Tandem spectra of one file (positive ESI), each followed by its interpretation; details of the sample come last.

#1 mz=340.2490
ms2 = [(60.0453, 27.5, "C2H6NO+"), (67.0551, 4.4, "C5H7+"), (81.0707, 6.9, "C6H9+"), (88.0400, 11.8, "C3H6NO2+"), (95.0862, 9.9, "C7H11+"), (106.0505, 100.0, "C3H8NO3+"), (109.1018, 6.9, "C8H13+"), (322.2382, 5.9, "C19H32NO3+ (loss of H2O)"), (340.2491, 5.8, "C19H34NO4+ precursor")]
ID: Level 3: related to the [M+H-H2O]+ ion of 3-hydroxyhexadecanoyl serine, CCCCCCCCCCCCCC(O)CC(=O)NC(CO)C(=O)O, with -H2 (-2.0157 Da). 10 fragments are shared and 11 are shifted. That gives C19H34NO4+. Treat the relationship as a lead only. Retention time: 11.6 min.

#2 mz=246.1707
ms2 = [(60.0453, 24.8, "C2H6NO+"), (81.0707, 20.4, "C6H9+"), (88.0401, 11.5, "C3H6NO2+"), (106.0506, 100.0, "C3H8NO3+"), (123.1174, 30.4, "C9H15+")]
ID: Ion formula C12H24NO4+; adduct and structure open. Class: Carboxylic acids and derivatives. Estimated probability 1.00. Retention time: 11.9 min.

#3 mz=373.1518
ms2 = [(84.0815, 19.6, "C5H10N+"), (129.1028, 17.5, "C6H13N2O+"), (130.0868, 7.5, "C6H12NO2+"), (182.1180, 16.1, "C10H16NO2+"), (183.1218, 14.9), (198.0668, 50.5, "C11H8N3O+"), (211.1335, 7.6), (214.0618, 10.9, "C11H8N3O2+"), (232.0723, 31.9, "C11H10N3O3+"), (260.0678, 19.7, "C12H10N3O4+"), (327.1462, 30.4, "C17H19N4O3+ (loss of CH2O2)"), (355.1410, 100.0, "C18H19N4O4+ (loss of H2O)"), (355.2963, 11.8), (373.1522, 28.7, "C18H21N4O5+ precursor")]
ID: Ion formula C18H21N4O5+; adduct and structure open. Class: Carboxylic acids and derivatives. Estimated probability 0.99. Retention time: 11.9 min.

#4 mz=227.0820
ms2 = [(67.0551, 4.9, "C5H7+"), (70.0660, 6.6), (81.0706, 4.9), (83.0863, 4.8), (86.0972, 18.0), (93.0707, 4.4), (95.0862, 5.5), (98.9761, 18.1), (107.0862, 5.1), (109.1018, 17.7), (181.1341, 6.9), (185.0716, 81.8, "C11H9N2O+ (loss of C2H2O)"), (213.0666, 98.4, "C12H9N2O2+ (loss of CH2)"), (227.0822, 100.0, "C13H11N2O2+ precursor")]
ID: Ion C13H11N2O2+, likely [M+H]+ of C13H10N2O2; structure open. Estimated probability 0.95. Retention time: 11.6 min.
Candidates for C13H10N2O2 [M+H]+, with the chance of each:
  methyl 9H-pyrido[3,4-b]indole-3-carboxylate, COC(=O)c1cc2c(cn1)[nH]c1ccccc12: 30%
  COC(=O)c1nccc2c1[nH]c1ccccc12: 22%
  other: 48%

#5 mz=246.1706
ms2 = [(56.0504, 8.5, "C3H6N+"), (57.0708, 26.4, "C4H9+"), (60.0453, 4.4, "C2H6NO+"), (74.0609, 36.0, "C3H8NO+"), (81.0706, 5.1, "C6H9+"), (86.0972, 8.8, "C5H12N+"), (102.0556, 37.4, "C4H8NO2+"), (106.0505, 25.2, "C3H8NO3+"), (120.0661, 100.0, "C4H10NO3+"), (123.1174, 7.3, "C9H15+"), (127.1123, 9.0, "C8H15O+"), (200.1653, 4.8, "C11H22NO2+ (loss of CH2O2)"), (228.1599, 4.5, "C12H22NO3+ (loss of H2O)")]
ID: Ion formula C12H24NO4+; adduct and structure open. Estimated probability 1.00. Retention time: 11.6 min.

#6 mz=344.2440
ms2 = [(60.0453, 32.3, "C2H6NO+"), (69.0708, 7.3, "C5H9+"), (81.0707, 5.9, "C6H9+"), (83.0863, 7.3, "C6H11+"), (88.0400, 10.0, "C3H6NO2+"), (97.1018, 6.1, "C7H13+"), (106.0505, 100.0, "C3H8NO3+"), (109.1018, 5.6, "C8H13+"), (147.1170, 4.8, "C11H15+"), (203.1800, 6.2, "C15H23+"), (221.1903, 4.4, "C15H25O+"), (308.2222, 4.4), (326.2333, 23.4, "C18H32NO4+ (loss of H2O)"), (344.2435, 7.7, "C18H34NO5+ precursor")]
ID: Ion C18H34NO5+, likely [M+H]+ of C18H33NO5; structure open. Estimated probability 0.97. Retention time: 11.6 min.

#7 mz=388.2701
ms2 = [(70.0660, 21.9, "C4H8N+"), (74.0609, 26.2, "C3H8NO+"), (81.0707, 13.4, "C6H9+"), (95.0863, 12.3, "C7H11+"), (102.0555, 30.1, "C4H8NO2+"), (106.0504, 24.7, "C3H8NO3+"), (119.0861, 16.2, "C9H11+"), (120.0662, 80.1, "C4H10NO3+"), (136.1124, 20.8, "C9H14N+"), (147.0811, 13.0, "C10H11O+"), (164.1074, 20.7, "C10H14NO+"), (182.1182, 100.0, "C10H16NO2+"), (352.2490, 36.0, "C20H34NO4+ (loss of 2 H2O)"), (370.2592, 23.7, "C20H36NO5+ (loss of H2O)")]
ID: Ion C20H38NO6+, likely [M+H]+ of C20H37NO6; structure open. Estimated probability 0.93. Retention time: 11.8 min.
Candidates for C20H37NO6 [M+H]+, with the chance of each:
  CC(O)C(NC(=O)CCCCCCCCC(=O)CCCCCCO)C(=O)O (in silico): 6%
  CC(O)C(NC(=O)CCCCCCCCCCCCCCC(=O)O)C(=O)O (in silico): 5%
  other: 89%

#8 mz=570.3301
ms2 = [(70.0660, 70.1, "C4H8N+"), (84.0815, 23.5, "C5H10N+"), (86.0973, 7.4, "C5H12N+"), (98.0608, 5.0, "C5H8NO+"), (126.0556, 4.7, "C6H8NO2+"), (155.1547, 20.6, "C9H19N2+"), (183.1496, 27.6, "C10H19N2O+"), (211.1448, 19.4, "C11H19N2O2+"), (263.1398, 64.1, "C14H19N2O3+"), (332.0996, 4.4, "C14H14N5O5+"), (360.1928, 100.0, "C19H26N3O4+")]
ID: Ion C30H44N5O6+, likely [M+H]+ of C30H43N5O6; structure open. Class: Polypeptides. Estimated probability 0.98. Retention time: 11.8 min.
Candidates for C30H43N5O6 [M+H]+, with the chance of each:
  CC(C)CC(N)C(=O)N1CCCC1C(=O)N1CCCC1C(=O)N1CCCC1C(=O)NC(Cc1ccccc1)C(=O)O: 24%
  CCC(C)C(NC(=O)C1CCCN1)C(=O)N1CCCC1C(=O)N1CCCC1C(=O)NC(Cc1ccccc1)C(=O)O (in silico): 5%
  CCC(C)C(N)C(=O)N1CCCC1C(=O)N1CCCC1C(=O)N1CCCC1C(=O)NC(Cc1ccccc1)C(=O)O (in silico): 3%
  other: 68%

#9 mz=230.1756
ms2 = [(71.0864, 12.1, "C5H11+"), (72.0817, 13.1, "C4H10N+"), (86.0972, 100.0, "C5H12N+"), (99.0811, 15.4, "C6H11O+"), (118.0870, 10.3, "C5H12NO2+"), (132.1025, 65.1, "C6H14NO2+ (loss of C6H10O)"), (212.1077, 35.1)]
ID: Ion C12H24NO3+, likely [M+H]+ of C12H23NO3; structure open. Class: Carboxylic acids and derivatives. Estimated probability 0.97. Retention time: 12.0 min.

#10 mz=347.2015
ms2 = [(129.0704, 12.7, "C10H9+"), (155.0862, 16.4, "C12H11+"), (167.0864, 13.9, "C13H11+"), (179.0862, 13.6, "C14H11+"), (181.1015, 16.5, "C14H13+"), (205.1017, 14.9, "C16H13+"), (207.1176, 18.6, "C16H15+"), (221.1329, 12.7, "C17H17+"), (235.1489, 15.7, "C18H19+"), (236.1566, 17.3, "C18H20+•"), (261.1644, 11.7, "C20H21+ (loss of C4H6O2)"), (301.1957, 18.2, "C23H25+ (loss of CH2O2)"), (329.1915, 23.4, "C24H25O+ (loss of H2O)"), (347.2015, 100.0, "C24H27O2+ precursor")]
ID: Ion formula C24H27O2+; adduct and structure open. Estimated probability 0.98. Retention time: 11.9 min.

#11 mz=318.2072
ms2 = [(69.0707, 8.8, "C5H9+"), (70.0660, 42.8, "C4H8N+"), (121.0654, 21.4, "C8H9O+"), (145.0652, 7.3, "C10H9O+"), (159.0809, 34.9, "C11H11O+"), (159.1173, 26.2, "C12H15+"), (172.1337, 7.0, "C9H18NO2+"), (185.0970, 8.9, "C13H13O+"), (186.1283, 12.1, "C13H16N+"), (187.1123, 100.0, "C13H15O+"), (204.1389, 98.1, "C13H18NO+"), (230.1182, 12.9, "C14H16NO2+ (loss of C5H12O)"), (300.1967, 19.5, "C19H26NO2+ (loss of H2O)"), (318.2071, 52.0, "C19H28NO3+ precursor")]
ID: Ion formula C19H28NO3+; adduct and structure open. Estimated probability 1.00. Retention time: 11.6 min.

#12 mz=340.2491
ms2 = [(60.0453, 28.8, "C2H6NO+"), (67.0551, 4.8, "C5H7+"), (81.0707, 7.7, "C6H9+"), (88.0401, 11.0, "C3H6NO2+"), (95.0863, 9.5, "C7H11+"), (106.0506, 100.0, "C3H8NO3+"), (109.1018, 6.4, "C8H13+"), (322.2385, 4.4), (340.2488, 6.1, "C19H34NO4+ precursor")]
ID: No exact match. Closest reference: FA 15:1 amide of serine ([M+H]+ 328.2482), shifted by +12.0000 (+C). (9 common, 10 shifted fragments) Ion C19H34NO4+, neutral C19H33NO4. The scaffold is a hypothesis. Retention time: 11.9 min.

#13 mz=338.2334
ms2 = [(60.0453, 27.8, "C2H6NO+"), (67.0551, 8.5, "C5H7+"), (81.0707, 14.2, "C6H9+"), (88.0401, 16.4, "C3H6NO2+"), (93.0706, 11.5, "C7H9+"), (95.0862, 14.9, "C7H11+"), (106.0505, 100.0, "C3H8NO3+"), (107.0861, 11.4, "C8H11+"), (121.1019, 8.8, "C9H13+"), (135.1174, 10.3, "C10H15+"), (149.1330, 14.6, "C11H17+"), (215.1799, 15.5, "C16H23+"), (233.1907, 15.7, "C16H25O+"), (338.2339, 13.8, "C19H32NO4+ precursor")]
ID: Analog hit: FA 16:3 amide of glutamic acid | [M+H]+ | delta -42.0106 | -C2H2O. (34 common, 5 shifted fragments) Formula C19H31NO4, [M+H]+. Treat the relationship as a lead only. Retention time: 11.6 min.

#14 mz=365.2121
ms2 = [(67.0552, 26.6, "C5H7+"), (79.0550, 35.1, "C6H7+"), (81.0707, 34.3, "C6H9+"), (91.0550, 32.9, "C7H7+"), (93.0707, 24.3, "C7H9+"), (105.0705, 41.1, "C8H9+"), (107.0862, 27.1, "C8H11+"), (117.0705, 26.0, "C9H9+"), (129.0703, 40.4, "C10H9+"), (131.0860, 32.0, "C10H11+"), (155.0861, 27.5, "C12H11+"), (207.1176, 23.4, "C16H15+"), (347.2013, 44.8, "C24H27O2+ (loss of H2O)"), (365.2122, 100.0, "C24H29O3+ precursor")]
ID: Ion formula C24H29O3+; adduct and structure open. Estimated probability 1.00. Retention time: 11.8 min.

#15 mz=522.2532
ms2 = [(67.0551, 12.8, "C5H7+"), (70.0660, 23.7, "C4H8N+"), (79.0550, 32.5, "C6H7+"), (81.0707, 25.8, "C6H9+"), (93.0707, 36.7, "C7H9+"), (95.0861, 24.3, "C7H11+"), (105.0704, 34.4, "C8H9+"), (107.0861, 31.4, "C8H11+"), (115.0583, 24.5, "C6H11S+"), (117.0706, 26.2, "C9H9+"), (132.0119, 40.9, "C4H6NO2S+"), (228.1060, 86.5, "C11H18NO2S+"), (486.2318, 100.0, "C27H36NO5S+ (loss of 2 H2O)"), (504.2426, 85.6, "C27H38NO6S+ (loss of H2O)")]
ID: Ion formula C27H40NO7S+; adduct and structure open. Estimated probability 0.95. Retention time: 12.0 min.

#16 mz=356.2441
ms2 = [(60.0453, 26.2, "C2H6NO+"), (81.0707, 11.5, "C6H9+"), (88.0400, 13.5, "C3H6NO2+"), (93.0706, 7.7, "C7H9+"), (95.0862, 12.0, "C7H11+"), (106.0505, 100.0, "C3H8NO3+"), (107.0861, 7.9, "C8H11+"), (121.1017, 7.8, "C9H13+"), (135.1173, 8.1, "C10H15+"), (149.1329, 12.0, "C11H17+"), (215.1799, 14.1, "C16H23+"), (233.1904, 9.7, "C16H25O+"), (338.2334, 22.2, "C19H32NO4+ (loss of H2O)"), (356.2427, 8.4, "C19H34NO5+ precursor")]
ID: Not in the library, but it fragments like 3-hydroxyhexadecanoyl serine (CCCCCCCCCCCCCC(O)CC(=O)NC(CO)C(=O)O) offset by -4.0313 = -H4. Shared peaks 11, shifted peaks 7. Formula C19H33NO5, [M+H]+. Reads as four fewer hydrogens (two more double bonds or rings). The scaffold is a hypothesis. Retention time: 11.6 min.

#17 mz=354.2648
ms2 = [(60.0453, 29.0, "C2H6NO+"), (67.0551, 5.3, "C5H7+"), (70.0660, 5.6), (74.0609, 10.6, "C3H8NO+"), (81.0706, 10.3, "C6H9+"), (88.0400, 13.7, "C3H6NO2+"), (95.0863, 10.8, "C7H11+"), (102.0557, 11.0, "C4H8NO2+"), (103.0760, 20.8), (106.0505, 100.0, "C3H8NO3+"), (109.1017, 10.3, "C8H13+"), (120.0661, 26.8, "C4H10NO3+"), (336.2178, 9.1), (354.2644, 6.3, "C20H36NO4+ precursor")]
ID: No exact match. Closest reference: FA 14:1 amide of threonine ([M+H]+ 328.2482), shifted by +26.0157 (+C2H2). 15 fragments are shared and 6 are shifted. Ion C20H36NO4+, neutral C20H35NO4. The scaffold is a hypothesis. Retention time: 11.9 min.

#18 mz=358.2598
ms2 = [(60.0453, 22.4, "C2H6NO+"), (88.0401, 9.7, "C3H6NO2+"), (95.0862, 4.6, "C7H11+"), (106.0505, 100.0, "C3H8NO3+"), (322.2382, 5.5, "C19H32NO3+ (loss of 2 H2O)"), (340.2490, 14.4, "C19H34NO4+ (loss of H2O)")]
ID: Level 3: related to the [M+H]+ ion of 3-hydroxylauroyl serine, CCCCCCCCCC(O)CC(=O)NC(CO)C(=O)O, with +C4H6 (+54.0470 Da). (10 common, 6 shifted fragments) So [M+H]+ of C19H35NO5. Retention time: 11.9 min.

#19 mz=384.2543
ms2 = [(67.0551, 6.3, "C5H7+"), (72.0816, 5.2, "C4H10N+"), (79.0551, 6.8, "C6H7+"), (81.0343, 5.4, "C5H5O+"), (81.0706, 6.2, "C6H9+"), (93.0706, 6.4, "C7H9+"), (95.0862, 5.8, "C7H11+"), (105.0705, 6.9, "C8H9+"), (107.0737, 11.9, "C7H9N+•"), (129.0701, 5.8, "C10H9+"), (131.0861, 5.4, "C10H11+"), (137.0965, 7.3, "C9H13O+"), (366.2437, 35.6, "C24H32NO2+ (loss of H2O)"), (384.2545, 100.0, "C24H34NO3+ precursor")]
ID: Ion formula C24H34NO3+; adduct and structure open. Estimated probability 0.97. Retention time: 11.7 min.

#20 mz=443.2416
ms2 = [(213.0890, 4.3, "C12H14NaO2+"), (217.1205, 2.6, "C12H18NaO2+"), (235.1310, 13.7, "C12H20NaO3+"), (241.0840, 2.7, "C13H14NaO3+"), (245.1155, 2.8, "C13H18NaO3+"), (259.0947, 26.5, "C13H16NaO4+"), (381.2407, 1.8, "C23H34NaO3+ (loss of CH2O3)"), (407.2180, 2.4), (425.2314, 17.8, "C24H34NaO5+ (loss of H2O)"), (443.2418, 100.0, "C24H36NaO6+ precursor")]
ID: Ion C24H36NaO6+, likely [M+Na]+ of C24H36O6; structure open. Estimated probability 0.98. Retention time: 12.0 min.

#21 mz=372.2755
ms2 = [(60.0453, 20.9, "C2H6NO+"), (74.0608, 16.8, "C3H8NO+"), (88.0401, 9.9, "C3H6NO2+"), (91.0581, 10.2), (102.0556, 24.9, "C4H8NO2+"), (106.0505, 100.0, "C3H8NO3+"), (120.0661, 69.5, "C4H10NO3+"), (136.1126, 9.3), (145.1014, 9.4), (182.1182, 48.8), (191.1071, 16.4), (286.0101, 9.5), (336.2542, 9.6), (354.2649, 21.8, "C20H36NO4+ (loss of H2O)")]
ID: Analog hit: FA 14:1 amide of threonine | [M+H]+ | delta +44.0262 | +C2H4O. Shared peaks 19, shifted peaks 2. Ion C20H38NO5+, neutral C20H37NO5. The link is tentative. Retention time: 12.0 min.

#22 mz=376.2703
ms2 = [(60.0453, 19.4, "C2H6NO+"), (88.0401, 10.6, "C3H6NO2+"), (95.0862, 4.6, "C7H11+"), (106.0505, 100.0, "C3H8NO3+"), (322.2383, 4.8), (340.2491, 18.5, "C19H34NO4+ (loss of 2 H2O)")]
ID: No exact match. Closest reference: 3-hydroxyhexadecanoyl serine, CCCCCCCCCCCCCC(O)CC(=O)NC(CO)C(=O)O ([M+H]+ 360.2744), shifted by +15.9949 (+O). (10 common, 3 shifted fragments) Likely C19H37NO6, observed as [M+H]+. Most simply an extra oxygen (hydroxylated or oxidized form), position undetermined. The link is tentative. Retention time: 11.6 min.

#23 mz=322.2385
ms2 = [(60.0453, 27.7, "C2H6NO+"), (81.0707, 12.7, "C6H9+"), (90.0558, 28.0, "C3H8NO2+"), (93.0707, 32.8, "C7H9+"), (95.0862, 27.6, "C7H11+"), (107.0861, 82.8, "C8H11+"), (109.1018, 21.3, "C8H13+"), (119.0861, 10.8, "C9H11+"), (133.1017, 36.6, "C10H13+"), (135.1172, 43.0, "C10H15+"), (147.1171, 30.8, "C11H15+"), (189.1644, 100.0, "C14H21+"), (217.1595, 26.3, "C15H21O+"), (322.2386, 72.4, "C19H32NO3+ precursor")]
ID: Ion C19H32NO3+, likely [M+H]+ of C19H31NO3; structure open. Estimated probability 0.75. Retention time: 11.8 min.

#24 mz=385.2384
ms2 = [(69.0707, 100.0, "C5H9+"), (79.0550, 37.7, "C6H7+"), (81.0706, 82.3, "C6H9+"), (91.0550, 43.1, "C7H7+"), (99.0811, 60.2, "C6H11O+"), (105.0704, 38.6, "C8H9+"), (117.0704, 47.7, "C9H9+"), (125.0966, 62.0, "C8H13O+"), (129.0703, 43.4, "C10H9+"), (131.0859, 42.8, "C10H11+"), (143.0859, 35.2, "C11H11+"), (169.1016, 37.1, "C13H13+"), (367.2276, 36.5, "C24H31O3+ (loss of H2O)"), (385.2386, 43.2, "C24H33O4+ precursor")]
ID: Ion formula C24H33O4+; adduct and structure open. Estimated probability 1.00. Retention time: 11.6 min.

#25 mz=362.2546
ms2 = [(60.0453, 17.6, "C2H6NO+"), (81.0707, 6.0, "C6H9+"), (88.0401, 7.8, "C3H6NO2+"), (95.0862, 6.6, "C7H11+"), (106.0506, 100.0, "C3H8NO3+"), (109.1018, 5.8, "C8H13+"), (203.1799, 7.5, "C15H23+"), (326.2330, 15.8, "C18H32NO4+ (loss of 2 H2O)")]
ID: Ion C18H36NO6+, likely [M+H]+ of C18H35NO6; structure open. Estimated probability 0.96. Retention time: 12.0 min.

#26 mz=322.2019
ms2 = [(93.0706, 33.5, "C7H9+"), (95.0862, 18.6, "C7H11+"), (105.0705, 10.5, "C8H9+"), (107.0862, 75.5, "C8H11+"), (109.1018, 26.2, "C8H13+"), (119.0862, 19.5, "C9H11+"), (121.1019, 10.5, "C9H13+"), (133.1016, 23.8, "C10H13+"), (135.1172, 37.8, "C10H15+"), (147.1173, 18.6, "C11H15+"), (161.0963, 10.5, "C11H13O+"), (189.1644, 100.0, "C14H21+"), (217.1592, 31.1, "C15H21O+"), (322.2021, 41.5, "C18H28NO4+ precursor")]
ID: Ion formula C18H28NO4+; adduct and structure open. Estimated probability 1.00. Retention time: 12.0 min.

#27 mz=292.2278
ms2 = [(70.0660, 11.2, "C4H8N+"), (84.0815, 24.5, "C5H10N+"), (105.0704, 9.8, "C8H9+"), (119.0860, 19.3, "C9H11+"), (133.1016, 8.6, "C10H13+"), (161.0964, 16.9, "C11H13O+"), (161.1329, 100.0, "C12H17+"), (178.1595, 4.9, "C12H20N+"), (198.1495, 7.2, "C11H20NO2+ (loss of C7H10)"), (292.2275, 20.8, "C18H30NO2+ precursor")]
ID: Ion formula C18H30NO2+; adduct and structure open. Estimated probability 0.99. Retention time: 11.6 min.

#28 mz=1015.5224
ms2 = [(87.0560, 28.4, "C3H7N2O+"), (136.0763, 42.6, "C8H10NO+"), (156.1753, 53.2, "C10H22N+"), (167.0820, 29.4, "C8H11N2O2+"), (208.1083, 14.2, "C10H14N3O2+"), (212.1035, 37.7, "C9H14N3O3+"), (267.2079, 24.1, "C15H27N2O2+"), (285.2182, 26.2, "C15H29N2O3+"), (299.1357, 13.7), (610.3584, 31.2), (981.4672, 46.9), (997.5108, 27.4), (998.4932, 80.6), (1015.5234, 100.0, "C46H71N12O14+ precursor")]
ID: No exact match. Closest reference: Iturin A-4, CC(C)CCCCCCCCCC1CC(=O)NC(CC(N)=O)C(=O)NC(Cc2ccc(O)cc2)C(=O)NC(CC(N)=O)C(=O)NC(CCC(N)=O)C(=O)N2CCCC2C(=O)NC(CC(N)=O)C(=O)NC(CO)C(=O)N1 ([M+H]+ 1057.5677), shifted by -42.0470 (-C3H6). (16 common, 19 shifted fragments) So [M+H]+ of C46H70N12O14. Likely change: C3H6 fewer (shorter chain). The link is tentative. Retention time: 12.0 min.

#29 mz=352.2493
ms2 = [(60.0454, 33.1, "C2H6NO+"), (70.0661, 22.2, "C4H8N+"), (74.0609, 31.4, "C3H8NO+"), (81.0707, 20.8, "C6H9+"), (93.0707, 12.4, "C7H9+"), (102.0557, 34.4, "C4H8NO2+"), (106.0506, 85.1, "C3H8NO3+"), (109.1018, 11.7, "C8H13+"), (119.0861, 11.5, "C9H11+"), (120.0661, 100.0, "C4H10NO3+"), (135.1173, 23.9, "C10H15+"), (227.0822, 32.4), (255.0773, 45.0), (352.2490, 31.3, "C20H34NO4+ precursor")]
ID: Ion C20H34NO4+, likely [M+H]+ of C20H33NO4; structure open. Estimated probability 0.92. Retention time: 11.9 min.

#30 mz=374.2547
ms2 = [(60.0453, 24.6, "C2H6NO+"), (67.0551, 9.2, "C5H7+"), (81.0707, 14.0, "C6H9+"), (88.0401, 12.3, "C3H6NO2+"), (93.0706, 9.8, "C7H9+"), (95.0863, 13.3, "C7H11+"), (106.0506, 100.0, "C3H8NO3+"), (109.1018, 11.2, "C8H13+"), (121.1018, 11.2, "C9H13+"), (149.1330, 16.1, "C11H17+"), (215.1801, 24.5, "C16H23+"), (233.1907, 19.7, "C16H25O+"), (338.2335, 19.4, "C19H32NO4+ (loss of 2 H2O)"), (356.2443, 12.8, "C19H34NO5+ (loss of H2O)")]
ID: Ion C19H36NO6+, likely [M+H]+ of C19H35NO6; structure open. Estimated probability 0.97. Retention time: 12.0 min.

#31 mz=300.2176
ms2 = [(60.0453, 25.3, "C2H6NO+"), (69.0708, 6.0, "C5H9+"), (74.0609, 13.7, "C3H8NO+"), (81.0707, 7.0, "C6H9+"), (83.0864, 4.2, "C6H11+"), (88.0401, 10.2, "C3H6NO2+"), (95.0863, 7.9, "C7H11+"), (102.0556, 10.9, "C4H8NO2+"), (106.0506, 100.0, "C3H8NO3+"), (120.0662, 33.7, "C4H10NO3+"), (121.1017, 4.4, "C9H13+"), (300.2176, 7.1, "C16H30NO4+ precursor")]
ID: Ion C16H30NO4+, likely [M+H]+ of C16H29NO4; structure open. Estimated probability 0.96. Retention time: 11.8 min.

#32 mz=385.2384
ms2 = [(67.0551, 30.6, "C5H7+"), (69.0708, 100.0, "C5H9+"), (79.0550, 41.0, "C6H7+"), (81.0707, 71.4, "C6H9+"), (91.0550, 51.1, "C7H7+"), (93.0707, 30.7, "C7H9+"), (99.0811, 52.7, "C6H11O+"), (105.0706, 49.0, "C8H9+"), (117.0705, 55.9, "C9H9+"), (125.0967, 63.5, "C8H13O+"), (129.0704, 39.0, "C10H9+"), (131.0860, 46.4, "C10H11+"), (169.1017, 37.5, "C13H13+"), (367.2281, 33.8, "C24H31O3+ (loss of H2O)")]
ID: Ion formula C24H33O4+; adduct and structure open. Estimated probability 1.00. Retention time: 11.9 min.

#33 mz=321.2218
ms2 = [(99.0812, 9.9, "C6H11O+"), (141.0701, 7.3, "C11H9+"), (155.0860, 7.9, "C12H11+"), (167.0861, 11.8, "C13H11+"), (169.1016, 7.0, "C13H13+"), (181.1019, 17.9, "C14H13+"), (195.1175, 12.6, "C15H15+"), (209.1331, 25.0, "C16H17+"), (221.1331, 10.6, "C17H17+"), (233.1330, 13.2, "C18H17+ (loss of C5H12O)"), (261.1646, 8.6, "C20H21+ (loss of C3H8O)"), (263.1794, 14.4), (303.2110, 22.9, "C23H27+ (loss of H2O)"), (321.2219, 100.0, "C23H29O+ precursor")]
ID: The ion is best explained as C23H29O+. Retention time: 12.0 min.

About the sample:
Organism: Bacillus amyloliquefaciens
MS platform: Q Exactive
Preparation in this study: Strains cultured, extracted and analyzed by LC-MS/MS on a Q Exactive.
Sample metadata: strain: GZYCT-4
Dataset: Tiny Earth JGI strains Batch 1
Repository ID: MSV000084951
